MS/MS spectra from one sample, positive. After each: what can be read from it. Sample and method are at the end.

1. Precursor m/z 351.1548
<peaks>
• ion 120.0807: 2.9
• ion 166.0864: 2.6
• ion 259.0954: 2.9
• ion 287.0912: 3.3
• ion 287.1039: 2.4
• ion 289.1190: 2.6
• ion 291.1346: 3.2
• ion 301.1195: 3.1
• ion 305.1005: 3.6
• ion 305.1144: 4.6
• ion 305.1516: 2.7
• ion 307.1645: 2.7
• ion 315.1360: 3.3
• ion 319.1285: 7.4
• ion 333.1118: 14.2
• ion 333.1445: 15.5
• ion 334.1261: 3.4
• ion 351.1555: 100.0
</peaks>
The ion is C17H23N2O6+. Retention time: 7.6 min.
Annotated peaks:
m/z 351.1555 C17H23N2O6+ (precursor)
m/z 333.1445 C17H21N2O5+
m/z 319.1285 C16H19N2O5+
m/z 305.1144 C15H17N2O5+
m/z 301.1195 C16H17N2O4+
m/z 291.1346 C15H19N2O4+
m/z 289.1190 C15H17N2O4+
m/z 287.1039 C15H15N2O4+
m/z 287.0912 C16H15O5+
m/z 166.0864 C9H12NO2+
m/z 120.0807 C8H10N+

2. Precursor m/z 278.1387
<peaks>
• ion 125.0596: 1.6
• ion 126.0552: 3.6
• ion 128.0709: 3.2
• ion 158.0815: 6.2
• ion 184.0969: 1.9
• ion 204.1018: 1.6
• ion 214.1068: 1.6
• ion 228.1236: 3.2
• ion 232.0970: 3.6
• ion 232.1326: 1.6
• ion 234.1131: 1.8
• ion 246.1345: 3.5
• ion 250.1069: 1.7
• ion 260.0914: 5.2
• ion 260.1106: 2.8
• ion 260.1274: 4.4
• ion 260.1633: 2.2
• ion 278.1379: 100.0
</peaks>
The ion is C15H20NO4+. Retention time: 7.4 min.
Annotated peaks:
m/z 278.1379 C15H20NO4+ (precursor)
m/z 260.1274 C15H18NO3+
m/z 250.1069 C13H16NO4+
m/z 234.1131 C13H16NO3+
m/z 232.1326 C14H18NO2+
m/z 232.0970 C13H14NO3+
m/z 228.1236 C11H18NO4+
m/z 214.1068 C10H16NO4+
m/z 204.1018 C12H14NO2+
m/z 184.0969 C9H14NO3+
m/z 158.0815 C7H12NO3+
m/z 128.0709 C6H10NO2+
m/z 126.0552 C6H8NO2+
m/z 125.0596 C7H9O2+

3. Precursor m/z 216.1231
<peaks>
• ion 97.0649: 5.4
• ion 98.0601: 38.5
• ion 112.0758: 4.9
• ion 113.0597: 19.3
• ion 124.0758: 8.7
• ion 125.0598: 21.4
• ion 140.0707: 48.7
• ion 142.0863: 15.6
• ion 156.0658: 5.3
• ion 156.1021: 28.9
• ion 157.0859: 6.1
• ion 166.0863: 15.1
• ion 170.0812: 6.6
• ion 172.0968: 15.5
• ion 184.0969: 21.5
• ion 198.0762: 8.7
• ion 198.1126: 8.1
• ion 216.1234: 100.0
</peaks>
The ion is C10H18NO4+. Retention time: 7.3 min.
Annotated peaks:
m/z 216.1234 C10H18NO4+ (precursor)
m/z 198.1126 C10H16NO3+
m/z 184.0969 C9H14NO3+
m/z 172.0968 C8H14NO3+
m/z 170.0812 C8H12NO3+
m/z 166.0863 C9H12NO2+
m/z 157.0859 C8H13O3+
m/z 156.1021 C8H14NO2+
m/z 156.0658 C7H10NO3+
m/z 142.0863 C7H12NO2+
m/z 140.0707 C7H10NO2+
m/z 125.0598 C7H9O2+
m/z 124.0758 C7H10NO+
m/z 113.0597 C6H9O2+
m/z 112.0758 C6H10NO+
m/z 98.0601 C5H8NO+
m/z 97.0649 C6H9O+

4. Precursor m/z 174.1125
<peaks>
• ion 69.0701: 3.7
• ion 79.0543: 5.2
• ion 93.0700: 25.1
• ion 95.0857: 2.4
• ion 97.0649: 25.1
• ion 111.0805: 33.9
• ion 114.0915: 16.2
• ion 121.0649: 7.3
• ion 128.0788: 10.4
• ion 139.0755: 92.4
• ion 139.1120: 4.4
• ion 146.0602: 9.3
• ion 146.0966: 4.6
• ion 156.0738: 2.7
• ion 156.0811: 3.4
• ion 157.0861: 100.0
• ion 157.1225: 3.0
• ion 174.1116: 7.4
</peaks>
The ion is C8H16NO3+. Retention time: 7.6 min.
Annotated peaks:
m/z 174.1116 C8H16NO3+ (precursor)
m/z 157.0861 C8H13O3+
m/z 139.0755 C8H11O2+
m/z 121.0649 C8H9O+
m/z 111.0805 C7H11O+
m/z 97.0649 C6H9O+
m/z 93.0700 C7H9+
m/z 79.0543 C6H7+

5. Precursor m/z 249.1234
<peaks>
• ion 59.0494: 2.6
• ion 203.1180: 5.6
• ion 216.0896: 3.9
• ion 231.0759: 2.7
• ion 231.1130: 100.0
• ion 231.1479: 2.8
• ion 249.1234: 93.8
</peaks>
C13H17N2O3+; most likely C13H16N2O3 as [M+H]+. No structure assigned. Retention time: 7.5 min.
Annotated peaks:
m/z 249.1234 C13H17N2O3+ (precursor)
m/z 231.1130 C13H15N2O2+
m/z 203.1180 C12H15N2O+
Candidates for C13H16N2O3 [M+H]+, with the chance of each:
CC1=C(N2CC2)C(=O)C(CCO)=C(N2CC2)C1=O, p=0.07
Cc1c(CO)c2c(n1C)C(=O)C=C(N(C)C)C2=O, p=0.07
other, p=0.86

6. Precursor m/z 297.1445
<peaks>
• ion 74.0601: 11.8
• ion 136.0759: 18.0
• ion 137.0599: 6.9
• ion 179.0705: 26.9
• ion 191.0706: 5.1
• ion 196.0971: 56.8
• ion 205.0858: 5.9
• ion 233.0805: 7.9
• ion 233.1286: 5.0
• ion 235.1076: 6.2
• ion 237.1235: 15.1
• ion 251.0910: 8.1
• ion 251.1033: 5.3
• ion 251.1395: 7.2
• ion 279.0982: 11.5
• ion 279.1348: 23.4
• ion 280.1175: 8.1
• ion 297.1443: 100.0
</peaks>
C14H21N2O5+; most likely C14H20N2O5 as [M+H]+. No structure assigned. Likely class: Carboxylic acids and derivatives. Retention time: 7.6 min.
Annotated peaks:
m/z 297.1443 C14H21N2O5+ (precursor)
m/z 280.1175 C14H18NO5+
m/z 279.1348 C14H19N2O4+
m/z 251.1395 C13H19N2O3+
m/z 251.1033 C12H15N2O4+
m/z 251.0910 C13H15O5+
m/z 237.1235 C12H17N2O3+
m/z 235.1076 C12H15N2O3+
m/z 233.1286 C13H17N2O2+
m/z 233.0805 C13H13O4+
m/z 205.0858 C12H13O3+
m/z 196.0971 C10H14NO3+
m/z 191.0706 C11H11O3+
m/z 179.0705 C10H11O3+
m/z 137.0599 C8H9O2+
m/z 136.0759 C8H10NO+
m/z 74.0601 C3H8NO+

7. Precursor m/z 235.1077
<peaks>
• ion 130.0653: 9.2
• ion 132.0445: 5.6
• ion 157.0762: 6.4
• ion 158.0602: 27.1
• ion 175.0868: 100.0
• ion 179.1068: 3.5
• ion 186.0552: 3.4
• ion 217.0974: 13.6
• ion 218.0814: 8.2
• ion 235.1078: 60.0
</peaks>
C12H15N2O3+; most likely C12H14N2O3 as [M+H]+. No structure assigned. Retention time: 7.5 min.
Annotated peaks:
m/z 235.1078 C12H15N2O3+ (precursor)
m/z 218.0814 C12H12NO3+
m/z 217.0974 C12H13N2O2+
m/z 175.0868 C10H11N2O+
m/z 158.0602 C10H8NO+
m/z 157.0762 C10H9N2+
m/z 132.0445 C8H6NO+
m/z 130.0653 C9H8N+
Candidates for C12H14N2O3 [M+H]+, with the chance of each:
COC(=O)C(N)CC1C(=O)Nc2ccccc21 (in silico), p=0.15
COC(=O)CC1c2ccccc2NC(=O)C1N, p=0.05
COC(=O)C1CC2c3ccccc3NOC2N1, p=0.05
COC(=O)C1CC2(O)c3ccccc3NC2N1, p=0.05
other, p=0.70

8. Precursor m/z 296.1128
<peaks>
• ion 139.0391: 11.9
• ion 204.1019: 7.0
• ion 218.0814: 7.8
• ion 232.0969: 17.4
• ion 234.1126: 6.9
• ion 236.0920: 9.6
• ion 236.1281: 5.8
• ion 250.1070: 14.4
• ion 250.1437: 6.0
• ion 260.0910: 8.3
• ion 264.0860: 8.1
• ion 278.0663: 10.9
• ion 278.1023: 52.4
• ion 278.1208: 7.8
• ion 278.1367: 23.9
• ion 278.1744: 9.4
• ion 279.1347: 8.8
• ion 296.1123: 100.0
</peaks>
The ion is C14H18NO6+. Retention time: 7.6 min.
Annotated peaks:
m/z 296.1123 C14H18NO6+ (precursor)
m/z 278.1023 C14H16NO5+
m/z 264.0860 C13H14NO5+
m/z 250.1070 C13H16NO4+
m/z 236.0920 C12H14NO4+
m/z 234.1126 C13H16NO3+
m/z 232.0969 C13H14NO3+
m/z 218.0814 C12H12NO3+
m/z 204.1019 C12H14NO2+
m/z 139.0391 C7H7O3+

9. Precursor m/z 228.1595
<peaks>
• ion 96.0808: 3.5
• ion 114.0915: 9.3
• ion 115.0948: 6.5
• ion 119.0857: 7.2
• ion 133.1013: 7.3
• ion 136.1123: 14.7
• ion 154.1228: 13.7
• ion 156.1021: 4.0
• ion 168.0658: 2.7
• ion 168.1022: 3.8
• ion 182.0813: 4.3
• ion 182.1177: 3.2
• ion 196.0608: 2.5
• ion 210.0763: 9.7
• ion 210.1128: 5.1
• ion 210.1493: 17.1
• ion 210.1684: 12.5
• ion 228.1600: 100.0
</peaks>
C12H22NO3+; most likely C12H21NO3 as [M+H]+. No structure assigned. Retention time: 7.6 min.
Annotated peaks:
m/z 228.1600 C12H22NO3+ (precursor)
m/z 210.1493 C12H20NO2+
m/z 182.1177 C10H16NO2+
m/z 168.1022 C9H14NO2+
m/z 156.1021 C8H14NO2+
m/z 154.1228 C9H16NO+
m/z 136.1123 C9H14N+
m/z 133.1013 C10H13+
m/z 119.0857 C9H11+
m/z 114.0915 C6H12NO+
m/z 96.0808 C6H10N+

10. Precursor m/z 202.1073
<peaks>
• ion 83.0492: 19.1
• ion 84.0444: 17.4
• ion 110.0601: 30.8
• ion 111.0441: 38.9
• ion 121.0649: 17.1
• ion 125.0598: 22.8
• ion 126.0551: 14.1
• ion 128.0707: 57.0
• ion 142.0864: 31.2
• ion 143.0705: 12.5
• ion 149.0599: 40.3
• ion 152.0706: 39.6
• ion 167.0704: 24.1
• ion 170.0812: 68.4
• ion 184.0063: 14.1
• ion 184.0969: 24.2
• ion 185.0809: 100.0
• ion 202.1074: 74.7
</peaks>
The ion is C9H16NO4+. Retention time: 7.6 min.
Annotated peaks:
m/z 202.1074 C9H16NO4+ (precursor)
m/z 185.0809 C9H13O4+
m/z 184.0969 C9H14NO3+
m/z 170.0812 C8H12NO3+
m/z 167.0704 C9H11O3+
m/z 152.0706 C8H10NO2+
m/z 149.0599 C9H9O2+
m/z 143.0705 C7H11O3+
m/z 142.0864 C7H12NO2+
m/z 128.0707 C6H10NO2+
m/z 126.0551 C6H8NO2+
m/z 125.0598 C7H9O2+
m/z 121.0649 C8H9O+
m/z 111.0441 C6H7O2+
m/z 110.0601 C6H8NO+
m/z 84.0444 C4H6NO+
m/z 83.0492 C5H7O+

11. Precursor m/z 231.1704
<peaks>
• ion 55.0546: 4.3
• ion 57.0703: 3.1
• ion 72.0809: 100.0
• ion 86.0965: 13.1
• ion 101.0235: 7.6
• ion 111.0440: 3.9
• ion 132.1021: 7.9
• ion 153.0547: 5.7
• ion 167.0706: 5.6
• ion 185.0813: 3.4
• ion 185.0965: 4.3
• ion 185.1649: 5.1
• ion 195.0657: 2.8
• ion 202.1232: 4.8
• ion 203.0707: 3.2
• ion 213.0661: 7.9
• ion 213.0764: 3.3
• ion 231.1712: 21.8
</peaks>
C11H23N2O3+; most likely C11H22N2O3 as [M+H]+. No structure assigned. Likely class: Carboxylic acids and derivatives. Retention time: 7.4 min.
Annotated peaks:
m/z 231.1712 C11H23N2O3+ (precursor)
m/z 185.1649 C10H21N2O+
m/z 132.1021 C6H14NO2+
m/z 101.0235 C4H5O3+
m/z 86.0965 C5H12N+
m/z 72.0809 C4H10N+
m/z 55.0546 C4H7+
Candidates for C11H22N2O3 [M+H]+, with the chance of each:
Valylleucine, CC(C)CC(NC(=O)C(N)C(C)C)C(=O)O, p=0.08
ValylIsoleucine, CCC(C)C(NC(=O)C(N)C(C)C)C(=O)O, p=0.05
other, p=0.87

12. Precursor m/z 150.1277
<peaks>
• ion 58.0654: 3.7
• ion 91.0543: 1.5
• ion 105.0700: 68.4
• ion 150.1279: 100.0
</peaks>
The ion is C10H16N+. Likely class: Benzene and substituted derivatives. Retention time: 7.6 min.
Annotated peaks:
m/z 150.1279 C10H16N+ (precursor)
m/z 105.0700 C8H9+
m/z 58.0654 C3H8N+

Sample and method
Listed for the study as a whole: Synechococcus, environmental samples
Mass spectrometer: Q Exactive HF
Preparation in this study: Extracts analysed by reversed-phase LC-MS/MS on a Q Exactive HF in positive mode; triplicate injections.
Method: positive mode LC-MS/MS, Q Exactive HF
Material: marine dissolved organic matter
Data set: DOM Interlab-LCMS 2021 - Lab24
Accession: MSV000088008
